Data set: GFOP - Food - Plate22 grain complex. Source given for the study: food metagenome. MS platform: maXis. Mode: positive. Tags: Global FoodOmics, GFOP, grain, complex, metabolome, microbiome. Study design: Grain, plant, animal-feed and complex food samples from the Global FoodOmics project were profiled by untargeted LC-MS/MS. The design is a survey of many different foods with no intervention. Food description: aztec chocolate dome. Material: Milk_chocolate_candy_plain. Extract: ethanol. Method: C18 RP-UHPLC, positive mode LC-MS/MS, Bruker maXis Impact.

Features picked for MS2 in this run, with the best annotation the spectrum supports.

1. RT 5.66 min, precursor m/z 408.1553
206.080  7, 207.090  3, 235.083  3, 254.091  3, 263.081  100 <C16H11N2O2+ loss of C6H11NO3>,
264.085  30, 281.091  28 <C16H13N2O3+ loss of C6H9NO2>, 282.098  7, 291.075  6, 309.089  22 <C17H13N2O4+ loss of C5H9NO>,
310.087  5 <C21H12NO2+ loss of CH10N2O3>, 362.156  4, 408.155  6 <precursor>
-> C22H22N3O5+; most likely C22H21N3O5 as [M+H]+. No structure assigned. Estimated probability 0.93.
Chance of each structure for C22H21N3O5 [M+H]+: CC(C)C(NC(=O)c1cc2c([nH]c3ccccc32)c(-c2ccc(CO)o2)n1)C(=O)O (in silico) (0.23); other (0.77)

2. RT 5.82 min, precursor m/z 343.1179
253.085  5 <C16H13O3+ loss of C3H6O3>, 267.065  5 <C16H11O4+ loss of C3H8O2>, 281.082  10 <C17H13O4+ loss of C2H6O2>, 282.087  23 <C17H14O4+•>, 283.092  6,
285.076  20 <C16H13O5+ loss of C3H6O>, 286.078  6, 297.076  21 <C17H13O5+ loss of C2H6O>, 298.081  6, 299.090  32,
309.074  15, 310.080  12, 311.091  8 <C18H15O5+ loss of CH4O>, 313.071  100 <C17H13O6+ loss of C2H6>, 314.074  14,
327.085  25 <C18H15O6+ loss of CH4>, 328.093  12 <C18H16O6+•>, 343.118  48 <precursor>
-> Putatively Scutellarein tetramethyl ether (C19H18O6, [M+H]+): c1(OC)c(OC)c(OC)cc2oc(-c3ccc(OC)cc3)cc(=O)c12. Compound class: Flavonoids.

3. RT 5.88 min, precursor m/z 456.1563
206.083  6, 235.085  3, 263.081  100 <C16H11N2O2+ loss of C10H11NO3>, 264.083  24, 281.092  35 <C16H13N2O3+ loss of C10H9NO2>,
282.097  8, 291.076  10 <C17H11N2O3+ loss of C9H11NO2>, 292.082  2, 309.086  27 <C17H13N2O4+ loss of C9H9NO>, 310.088  5,
327.186  2, 387.208  2, 456.157  11 <precursor>
-> C26H22N3O5+; most likely C26H21N3O5 as [M+H]+. No structure assigned. Estimated probability 0.92.
Chance of each structure for C26H21N3O5 [M+H]+: O=C(NC(Cc1ccccc1)C(=O)O)c1cc2c([nH]c3ccccc32)c(-c2ccc(CO)o2)n1 (in silico) (0.21); other (0.79)

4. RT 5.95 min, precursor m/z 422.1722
130.999  3, 206.083  6, 210.093  3, 235.088  4, 263.080  100 <C16H11N2O2+ loss of C7H13NO3>,
264.085  21, 265.084  4, 281.092  27 <C16H13N2O3+ loss of C7H11NO2>, 282.097  5, 291.076  6 <C17H11N2O3+ loss of C6H13NO2>,
293.083  3, 309.087  21 <C17H13N2O4+ loss of C6H11NO>, 310.090  4, 365.111  3, 422.171  5 <precursor>
-> C23H24N3O5+; most likely C23H23N3O5 as [M+H]+. No structure assigned. Class: Harmala alkaloids. Estimated probability 0.90.
Chance of each structure for C23H23N3O5 [M+H]+: CC(C)CC(NC(=O)c1cc2c([nH]c3ccccc32)c(-c2ccc(CO)o2)n1)C(=O)O (in silico) (0.11); CCC(C)C(NC(=O)c1cc2c([nH]c3ccccc32)c(-c2ccc(CO)o2)n1)C(=O)O (in silico) (0.08); other (0.81)

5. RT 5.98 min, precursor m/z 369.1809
105.070  10 <C8H9+>, 106.065  9 <C7H8N+>, 108.044  14 <C6H6NO+>, 120.081  8 <C8H10N+>, 132.082  9,
134.060  19 <C8H8NO+>, 135.063  6, 146.097  5 <C10H12N+>, 148.113  66 <C10H14N+>, 149.112  6,
176.108  100 <C11H14NO+ loss of C10H11NO3>, 177.111  9, 188.144  28 <C13H18N+ loss of C8H7NO4>, 189.148  6, 204.102  15 <C12H14NO2+ loss of C9H11NO2>,
239.114  6, 295.181  9 <C19H23N2O+ loss of C2H2O3>, 323.174  27 <C20H23N2O2+ loss of CH2O2>
-> C21H25N2O4+; most likely C21H24N2O4 as [M+H]+. No structure assigned. Class: Carboxylic acids and derivatives. Estimated probability 0.78.

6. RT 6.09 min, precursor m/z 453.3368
119.086  40 <C9H11+>, 121.101  23 <C9H13+>, 133.101  40 <C10H13+>, 145.101  31 <C11H13+>, 147.117  25 <C11H15+>,
159.116  37 <C12H15+>, 161.131  22, 173.132  25 <C13H17+>, 175.148  26 <C13H19+>, 187.149  40 <C14H19+>,
189.164  59 <C14H21+>, 201.163  100 <C15H21+>, 202.168  21, 203.180  19 <C15H23+>, 213.163  40 <C16H21+>,
215.179  39 <C16H23+>, 219.174  58 <C15H23O+>, 407.331  55 <C29H43O+ loss of CH2O2>
-> The ion is C30H45O3+. Class: Prenol lipids. Estimated probability 1.00.

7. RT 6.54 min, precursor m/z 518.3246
86.097  4 <C5H12N+>, 104.107  22 <C5H14NO+>, 124.999  8 <C2H6O4P+>, 184.073  100 <C5H15NO4P+>, 185.078  8,
258.108  4, 335.258  4, 337.276  3, 500.314  4, 518.323  19 <precursor>
-> LPC 18:3, C26H48NO7P, [M+H]+; lysophosphatidylcholine by its class-specific fragments.

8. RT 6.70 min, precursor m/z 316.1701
95.085  4 <C7H11+>, 98.060  8 <C5H8NO+>, 115.054  8 <C9H7+>, 143.074  13 <C10H9N+•>, 167.074  4,
170.096  17 <C12H12N+ loss of C10H10O>, 182.097  8 <C13H12N+ loss of C9H10O>, 196.112  14 <C14H14N+ loss of C8H8O>, 216.094  4, 241.100  5,
246.129  7 <C18H16N+ loss of C4H6O>, 258.127  100 <C19H16N+ loss of C3H6O>, 259.131  19, 272.143  23 <C20H18N+ loss of C2H4O>, 273.151  50 <C20H19N+•>,
274.157  20, 275.160  4, 316.170  20 <precursor>
-> Formula only (level 4): ion C22H22NO+; adduct uncertain.

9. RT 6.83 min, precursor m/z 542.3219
86.097  3, 104.107  27 <C5H14NO+>, 105.111  2, 146.981  18 <C2H5NaO4P+>, 184.072  4,
337.273  13, 338.276  3, 439.219  3, 473.200  2, 483.248  100 <C23H41NaO7P+ loss of C3H9N>,
484.251  28, 485.253  4, 502.330  4 <C26H49NO6P+ loss of HNaO>, 542.321  15 <precursor>
-> C26H50NNaO7P+; most likely C26H50NO7P as [M+Na]+. No structure assigned. Class: Glycerophospholipids. Estimated probability 0.99.

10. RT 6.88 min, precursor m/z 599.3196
98.985  4 <H4O4P+>, 121.101  2, 135.117  3, 155.010  14 <C3H8O5P+>, 173.021  4,
247.242  2, 261.036  3, 265.252  5 <C18H33O+>, 335.074  4, 339.290  100 <C21H39O3+>,
340.293  26, 341.296  3
-> C27H52O12P+; most likely C27H51O12P as [M+H]+. No structure assigned. Class: Glycerophospholipids. Estimated probability 0.99.

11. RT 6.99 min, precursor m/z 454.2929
98.984  2, 155.009  4, 173.021  2, 239.238  3, 282.278  17 <C18H36NO+ loss of C3H9O6P>,
283.283  4, 313.273  100 <C19H37O3+ loss of C2H8NO4P>, 314.276  23, 315.279  2
-> Lipid: LPE 16:0 (C21H44NO7P, [M+H]+).

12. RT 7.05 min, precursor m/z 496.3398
86.097  5 <C5H12N+>, 104.107  21 <C5H14NO+>, 125.000  8 <C2H6O4P+>, 184.073  100 <C5H15NO4P+>, 185.076  7,
258.109  3, 313.274  5 <C19H37O3+ loss of C5H14NO4P>, 478.329  4, 496.340  15 <precursor>
-> Level 3: LPC 16:0 | C24H50NO7P | [M+H]+.
